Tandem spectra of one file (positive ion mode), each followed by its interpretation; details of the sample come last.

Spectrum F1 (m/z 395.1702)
243.138:467 <C16H19O2+>
271.133:519 <C17H19O3+>
285.149:505 <C18H21O3+>
313.144:781 <C19H21O4+>
331.155:999 <C19H23O5+>
359.150:779 <C20H23O6+>
360.151:510
377.160:888 <C20H25O7+>
378.159:509
395.174:646 <C20H27O8+ (precursor)>
The ion is C20H27O8+. Estimated probability 1.00. RT 5.4 min.

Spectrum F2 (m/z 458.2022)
313.143:319 <C19H21O4+>
331.154:333 <C19H23O5+>
359.149:592
363.144:390
377.160:717 <C20H25O7+>
387.139:365
395.173:416
405.152:851
423.166:999 <C21H27O9+>
441.180:303
The ion is C21H32NO10+. Estimated probability 1.00. RT 5.4 min.

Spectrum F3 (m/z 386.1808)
245.117:208 <C15H17O3+>
259.134:296 <C16H19O3+>
277.144:237 <C16H21O4+>
287.129:407 <C17H19O4+>
305.139:658 <C17H21O5+>
323.150:454 <C17H23O6+>
333.134:532 <C18H21O6+>
333.171:225
351.145:999 <C18H23O7+>
369.155:480 <C18H25O8+>
Likely formula C18H24O8 ([M+NH4]+, ion C18H28NO8+). Estimated probability 0.99. RT 5.4 min.

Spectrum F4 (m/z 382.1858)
255.138:268 <C17H19O2+>
283.133:308 <C18H19O3+>
301.144:641 <C18H21O4+>
319.154:514 <C18H23O5+>
329.139:526 <C19H21O5+>
347.112:295
347.149:999 <C19H23O6+>
365.122:290
365.160:937 <C19H25O7+>
382.190:249 <C19H28NO7+ (precursor)>
Likely formula C19H24O7 ([M+NH4]+, ion C19H28NO7+). Estimated probability 0.97. RT 5.4 min.

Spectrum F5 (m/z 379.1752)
241.122:524
269.154:540 <C18H21O2+>
297.149:649 <C19H21O3+>
315.123:561 <C18H19O5+>
315.159:906 <C19H23O4+>
333.133:521
343.155:795 <C20H23O5+>
361.128:621
361.166:999 <C20H25O6+>
379.177:916 <C20H27O7+ (precursor)>
The ion is C20H27O7+. Estimated probability 1.00. RT 5.4 min.

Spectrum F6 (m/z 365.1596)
241.122:490 <C16H17O2+>
255.138:482 <C17H19O2+>
259.134:397 <C16H19O3+>
273.149:398 <C17H21O3+>
283.133:537 <C18H19O3+>
301.144:804 <C18H21O4+>
319.155:585 <C18H23O5+>
329.139:684 <C19H21O5+>
347.150:914 <C19H23O6+>
365.161:999 <C19H25O7+ (precursor)>
The ion is C19H25O7+. Estimated probability 1.00. RT 5.4 min.

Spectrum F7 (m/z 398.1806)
271.133:283 <C17H19O3+>
289.144:244 <C17H21O4+>
299.128:331 <C18H19O4+>
317.139:612 <C18H21O5+>
335.149:503
345.133:493 <C19H21O6+>
345.171:275
363.144:999 <C19H23O7+>
363.182:282
381.155:687 <C19H25O8+>
Likely formula C19H24O8 ([M+NH4]+, ion C19H28NO8+). Estimated probability 0.99. RT 5.5 min.

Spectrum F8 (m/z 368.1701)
259.133:267 <C16H19O3+>
287.128:541 <C17H19O4+>
305.138:595 <C17H21O5+>
315.123:415 <C18H19O5+>
315.159:276
333.133:970 <C18H21O6+>
333.170:421
351.144:999 <C18H23O7+>
351.181:282
368.169:272 <C18H26NO7+ (precursor)>
Likely formula C18H22O7 ([M+NH4]+, ion C18H26NO7+). Estimated probability 0.98. RT 5.4 min.

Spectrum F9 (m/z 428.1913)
301.144:291 <C18H21O4+>
329.139:432 <C19H21O5+>
333.134:271 <C18H21O6+>
347.149:638 <C19H23O6+>
357.133:260 <C20H21O6+>
365.160:500 <C19H25O7+>
375.144:599 <C20H23O7+>
375.182:246
393.155:999 <C20H25O8+>
411.165:418 <C20H27O9+>
Likely formula C20H26O9 ([M+NH4]+, ion C20H30NO9+). Estimated probability 0.98. RT 5.4 min.

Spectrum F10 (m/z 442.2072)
315.159:334 <C19H23O4+>
343.154:594 <C20H23O5+>
361.127:409
361.165:683 <C20H25O6+>
379.138:398
379.176:374 <C20H27O7+>
389.160:840 <C21H25O7+>
407.131:547
407.171:999 <C21H27O8+>
425.190:395
Likely formula C21H28O9 ([M+NH4]+, ion C21H32NO9+). Estimated probability 0.97. RT 5.4 min.

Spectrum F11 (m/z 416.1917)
289.144:290 <C17H21O4+>
303.123:259 <C17H19O5+>
317.138:445 <C18H21O5+>
321.134:364 <C17H21O6+>
335.149:683 <C18H23O6+>
345.133:318 <C19H21O6+>
353.160:469 <C18H25O7+>
363.144:763
381.154:999 <C19H25O8+>
399.167:273 <C19H27O9+>
Likely formula C19H26O9 ([M+NH4]+, ion C19H30NO9+). Estimated probability 0.91. RT 5.4 min.

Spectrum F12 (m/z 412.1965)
285.149:288 <C18H21O3+>
303.159:232
313.143:415
331.154:612 <C19H23O5+>
349.127:246
349.165:391 <C19H25O6+>
359.149:628
377.121:292
377.160:999 <C20H25O7+>
395.170:625 <C20H27O8+>
Likely formula C20H26O8 ([M+NH4]+, ion C20H30NO8+). Estimated probability 0.96. RT 5.4 min.

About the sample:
Source given for the study: environmental samples
Mass spectrometer: Q Exactive
Preparation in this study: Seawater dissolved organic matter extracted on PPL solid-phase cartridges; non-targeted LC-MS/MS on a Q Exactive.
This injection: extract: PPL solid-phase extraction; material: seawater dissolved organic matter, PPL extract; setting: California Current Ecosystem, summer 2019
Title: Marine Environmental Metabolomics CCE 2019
